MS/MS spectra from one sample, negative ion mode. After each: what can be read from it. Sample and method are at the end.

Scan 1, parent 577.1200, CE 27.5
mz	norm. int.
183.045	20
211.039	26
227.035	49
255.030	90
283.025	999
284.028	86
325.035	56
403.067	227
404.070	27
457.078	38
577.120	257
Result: Level 3: related to the [M-H]- ion of Kaenpferol 3-xyloside 7-rhamnoside, CC1OC(Oc2cc(O)c3c(=O)c(OC4OCC(O)C(O)C4O)c(-c4ccc(O)cc4)oc3c2)C(O)C(O)C1O, with +O -H2 (+13.9793 Da). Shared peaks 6, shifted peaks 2. So [M-H]- of C26H26O15. Treat the relationship as a lead only.
Annotated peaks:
- 183.045 C12H7O2-
- 227.035 C13H7O4-
- 577.120 C26H25O15- (precursor)

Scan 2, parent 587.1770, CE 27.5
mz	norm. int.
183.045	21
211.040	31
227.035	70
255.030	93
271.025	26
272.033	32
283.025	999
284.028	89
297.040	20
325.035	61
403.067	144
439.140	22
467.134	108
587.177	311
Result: C29H31O13-; most likely C29H32O13 as [M-H]-. No structure assigned. Estimated probability 1.00.
Annotated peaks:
- 227.035 C13H7O4-
- 325.035 C17H9O7-
- 403.067 C19H15O10-
- 467.134 C25H23O9-
- 587.177 C29H31O13- (precursor)

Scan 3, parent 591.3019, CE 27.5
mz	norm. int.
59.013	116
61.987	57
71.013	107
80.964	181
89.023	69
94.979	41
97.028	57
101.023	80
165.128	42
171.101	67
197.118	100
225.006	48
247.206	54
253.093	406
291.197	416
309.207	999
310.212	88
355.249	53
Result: Composition C28H47O13-; not identified further. Estimated probability 0.97.
Annotated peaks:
- 197.118 C11H17O3-
- 253.093 C9H17O8-
- 291.197 C18H27O3-
- 309.207 C18H29O4-
- 355.249 C20H35O5-

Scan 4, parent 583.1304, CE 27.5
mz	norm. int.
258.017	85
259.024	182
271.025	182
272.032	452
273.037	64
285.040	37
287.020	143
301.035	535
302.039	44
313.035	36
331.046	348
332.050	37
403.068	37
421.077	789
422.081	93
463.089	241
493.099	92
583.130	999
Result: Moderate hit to Neomangiferin, O=c1c2cc(OC3OC(CO)C(O)C(O)C3O)c(O)cc2oc2cc(O)c(C3OC(CO)C(O)C(O)C3O)c(O)c12; C25H28O16 as [M-H]-. The formula is firmer than the structure. Class: Organoheterocyclic compounds / Benzopyrans.
Annotated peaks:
- 259.024 C13H7O6-
- 272.032 C14H8O6-•
- 285.040 C15H9O6-
- 301.035 C15H9O7-
- 313.035 C16H9O7-
- 331.046 C16H11O8-
- 403.068 C19H15O10-
- 421.077 C19H17O11-
- 463.089 C21H19O12-
- 493.099 C22H21O13- (C3H6O3 lost)
- 583.130 C25H27O16- (precursor)

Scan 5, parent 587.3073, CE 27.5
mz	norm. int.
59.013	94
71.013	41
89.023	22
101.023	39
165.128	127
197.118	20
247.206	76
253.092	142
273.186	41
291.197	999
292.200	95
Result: Composition C29H47O12-; not identified further. Likely class: Fatty Acyls. Estimated probability 0.95.
Structure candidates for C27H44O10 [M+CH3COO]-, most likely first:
- CCC=CCC1C(=O)C=CC1CCCCCCCC(=O)OCC(O)COC1OC(CO)C(O)C(O)C1O, p=0.14
- none of these, p=0.86
Annotated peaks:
- 247.206 C17H27O-
- 253.092 C9H17O8-
- 273.186 C18H25O2-
- 291.197 C18H27O3-

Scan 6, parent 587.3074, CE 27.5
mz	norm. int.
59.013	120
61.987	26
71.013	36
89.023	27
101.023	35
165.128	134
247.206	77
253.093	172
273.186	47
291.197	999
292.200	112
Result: Composition C29H47O12-; not identified further. Likely class: Fatty Acyls. Estimated probability 0.95.
Structure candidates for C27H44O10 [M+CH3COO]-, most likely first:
- CCC=CCC1C(=O)C=CC1CCCCCCCC(=O)OCC(O)COC1OC(CO)C(O)C(O)C1O, p=0.14
- none of these, p=0.86
Annotated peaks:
- 247.206 C17H27O-
- 253.093 C9H17O8-
- 273.186 C18H25O2-
- 291.197 C18H27O3-

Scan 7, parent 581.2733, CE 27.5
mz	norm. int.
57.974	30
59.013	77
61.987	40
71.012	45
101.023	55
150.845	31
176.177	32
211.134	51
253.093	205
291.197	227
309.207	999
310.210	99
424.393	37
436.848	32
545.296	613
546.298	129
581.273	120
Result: C27H46ClO11-; most likely C27H46O11 as [M+Cl]-. No structure assigned. Estimated probability 0.98.
Annotated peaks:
- 211.134 C12H19O3-
- 253.093 C9H17O8-
- 291.197 C18H27O3-
- 309.207 C18H29O4-
- 545.296 C27H45O11- (HCl lost)
- 581.273 C27H46ClO11- (precursor)

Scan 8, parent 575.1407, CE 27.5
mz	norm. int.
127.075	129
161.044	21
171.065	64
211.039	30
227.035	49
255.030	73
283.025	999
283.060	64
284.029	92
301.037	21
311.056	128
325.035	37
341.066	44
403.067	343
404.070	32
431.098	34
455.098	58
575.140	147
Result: C27H27O14-; most likely C27H28O14 as [M-H]-. No structure assigned. Estimated probability 0.99.
Annotated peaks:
- 227.035 C13H7O4-
- 311.056 C17H11O6-
- 341.066 C18H13O7-
- 403.067 C19H15O10-
- 455.098 C23H19O10-
- 575.140 C27H27O14- (precursor)

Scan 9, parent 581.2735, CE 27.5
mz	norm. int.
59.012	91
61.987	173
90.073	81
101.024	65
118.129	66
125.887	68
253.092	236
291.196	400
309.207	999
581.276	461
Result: Composition C27H46ClO11-; not identified further. Estimated probability 0.91.
Annotated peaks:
- 101.024 C4H5O3-
- 253.092 C9H17O8-
- 291.196 C18H27O3-
- 309.207 C18H29O4-
- 581.276 C27H46ClO11- (precursor)

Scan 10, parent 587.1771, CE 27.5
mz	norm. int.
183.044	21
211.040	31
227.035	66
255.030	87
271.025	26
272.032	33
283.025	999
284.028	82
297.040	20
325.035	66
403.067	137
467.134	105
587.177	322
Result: C29H31O13-; most likely C29H32O13 as [M-H]-. No structure assigned. Estimated probability 1.00.
Annotated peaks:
- 227.035 C13H7O4-
- 325.035 C17H9O7-
- 403.067 C19H15O10-
- 467.134 C25H23O9-
- 587.177 C29H31O13- (precursor)

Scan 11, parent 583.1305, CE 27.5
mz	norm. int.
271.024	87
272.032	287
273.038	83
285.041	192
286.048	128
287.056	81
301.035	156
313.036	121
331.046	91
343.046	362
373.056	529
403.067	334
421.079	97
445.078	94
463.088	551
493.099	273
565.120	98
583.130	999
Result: C25H27O16-; most likely C25H28O16 as [M-H]-. No structure assigned. Likely class: Benzopyrans. Estimated probability 1.00.
Structure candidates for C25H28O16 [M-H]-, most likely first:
- O=c1c2cc(O)c(O)cc2oc2c(C3OC(CO)C(O)C(O)C3O)c(O)c(C3OC(CO)C(O)C(O)C3O)c(O)c12 (in silico), p=0.11
- Neomangiferin, O=c1c2cc(OC3OC(CO)C(O)C(O)C3O)c(O)cc2oc2cc(O)c(C3OC(CO)C(O)C(O)C3O)c(O)c12, p=0.08
- none of these, p=0.81
Annotated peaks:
- 272.032 C14H8O6-•
- 285.041 C15H9O6-
- 286.048 C15H10O6-•
- 287.056 C15H11O6-
- 301.035 C15H9O7-
- 313.036 C16H9O7-
- 331.046 C16H11O8-
- 343.046 C17H11O8-
- 373.056 C18H13O9-
- 403.067 C19H15O10-
- 421.079 C19H17O11-
- 445.078 C21H17O11-
- 463.088 C21H19O12-
- 493.099 C22H21O13- (C3H6O3 lost)
- 565.120 C25H25O15- (H2O lost)
- 583.130 C25H27O16- (precursor)

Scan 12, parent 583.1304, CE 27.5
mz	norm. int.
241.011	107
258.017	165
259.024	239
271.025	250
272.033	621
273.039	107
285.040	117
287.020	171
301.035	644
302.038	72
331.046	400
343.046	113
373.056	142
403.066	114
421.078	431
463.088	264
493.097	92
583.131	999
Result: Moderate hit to Neomangiferin, C1(c2c(O)cc3oc4cc(O)c(OC5OC(CO)C(O)C(O)C5O)cc4c(=O)c3c2O)OC(CO)C(O)C(O)C1O; C25H28O16 as [M-H]-. The formula is firmer than the structure. Class: Benzopyrans.
Annotated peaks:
- 259.024 C13H7O6-
- 272.033 C14H8O6-•
- 285.040 C15H9O6-
- 301.035 C15H9O7-
- 331.046 C16H11O8-
- 343.046 C17H11O8-
- 373.056 C18H13O9-
- 421.078 C19H17O11-
- 463.088 C21H19O12-
- 583.131 C25H27O16- (precursor)

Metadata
Species named by the depositors: Bombax ceiba
Mass spectrometer: Q Exactive
Dataset: Reference metabolome of Bombax ceiba, several tissues, redundant spectra removed
